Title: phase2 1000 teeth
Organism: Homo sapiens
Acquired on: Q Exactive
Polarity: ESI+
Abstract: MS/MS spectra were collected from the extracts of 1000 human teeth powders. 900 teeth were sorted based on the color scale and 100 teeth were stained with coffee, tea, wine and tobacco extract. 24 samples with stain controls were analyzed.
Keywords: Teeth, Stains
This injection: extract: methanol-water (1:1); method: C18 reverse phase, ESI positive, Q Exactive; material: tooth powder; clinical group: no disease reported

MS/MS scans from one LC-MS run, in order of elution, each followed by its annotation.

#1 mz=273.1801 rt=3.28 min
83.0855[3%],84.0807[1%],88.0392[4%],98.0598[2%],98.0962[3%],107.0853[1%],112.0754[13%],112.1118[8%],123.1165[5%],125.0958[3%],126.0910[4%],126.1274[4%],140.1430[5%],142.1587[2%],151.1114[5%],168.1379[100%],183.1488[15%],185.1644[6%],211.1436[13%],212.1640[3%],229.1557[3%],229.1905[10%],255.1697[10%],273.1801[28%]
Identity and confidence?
Ion formula C13H25N2O4+; adduct and structure open. Confidence 1.00.
Peak assignments: 273.1801: C13H25N2O4+ precursor | 255.1697: C13H23N2O3+ (H2O lost) | 229.1905: C12H25N2O2+ (CO2 lost) | 211.1436: C11H19N2O2+ (C2H6O2 lost) | 185.1644: C10H21N2O+ (C3H4O3 lost) | 183.1488: C10H19N2O+ (C3H6O3 lost) | 168.1379: C10H18NO+ | 151.1114: C10H15O+ | 140.1430: C9H18N+ | 123.1165: C9H15+ | 112.1118: C7H14N+ | 112.0754: C6H10NO+

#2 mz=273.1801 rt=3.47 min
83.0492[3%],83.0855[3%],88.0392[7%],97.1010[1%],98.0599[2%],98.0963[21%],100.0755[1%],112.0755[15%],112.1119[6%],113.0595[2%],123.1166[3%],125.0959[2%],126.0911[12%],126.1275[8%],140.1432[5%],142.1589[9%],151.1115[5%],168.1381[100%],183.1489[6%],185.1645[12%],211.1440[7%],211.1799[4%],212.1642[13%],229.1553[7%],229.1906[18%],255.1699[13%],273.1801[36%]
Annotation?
Ion formula C13H25N2O4+; adduct and structure open. Confidence 1.00.
Peak assignments: 273.1801: C13H25N2O4+ precursor | 255.1699: C13H23N2O3+ (H2O lost) | 229.1906: C12H25N2O2+ (CO2 lost) | 229.1553: C11H21N2O3+ (C2H4O lost) | 212.1642: C12H22NO2+ (CH3NO2 lost) | 211.1440: C11H19N2O2+ (C2H6O2 lost) | 185.1645: C10H21N2O+ (C3H4O3 lost) | 183.1489: C10H19N2O+ (C3H6O3 lost) | 168.1381: C10H18NO+ | 151.1115: C10H15O+ | 142.1589: C9H20N+ | 140.1432: C9H18N+ | 126.1275: C8H16N+ | 126.0911: C7H12NO+ | 112.1119: C7H14N+ | 112.0755: C6H10NO+ | 98.0963: C6H12N+ | 88.0392: C3H6NO2+

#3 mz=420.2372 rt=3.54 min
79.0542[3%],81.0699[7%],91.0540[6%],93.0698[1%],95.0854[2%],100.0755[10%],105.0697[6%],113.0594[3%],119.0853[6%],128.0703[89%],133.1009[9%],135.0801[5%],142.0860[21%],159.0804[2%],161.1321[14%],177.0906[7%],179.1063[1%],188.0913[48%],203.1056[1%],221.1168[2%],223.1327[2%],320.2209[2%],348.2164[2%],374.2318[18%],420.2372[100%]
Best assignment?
C23H34NO6+; most likely C23H33NO6 as [M+H]+. No structure assigned. Confidence 0.85.
Peak assignments: 420.2372: C23H34NO6+ precursor | 374.2318: C22H32NO4+ (CH2O2 lost) | 188.0913: C8H14NO4+ | 177.0906: C11H13O2+ | 161.1321: C12H17+ | 142.0860: C7H12NO2+ | 135.0801: C9H11O+ | 133.1009: C10H13+ | 128.0703: C6H10NO2+ | 119.0853: C9H11+ | 105.0697: C8H9+ | 100.0755: C5H10NO+ | 91.0540: C7H7+ | 81.0699: C6H9+
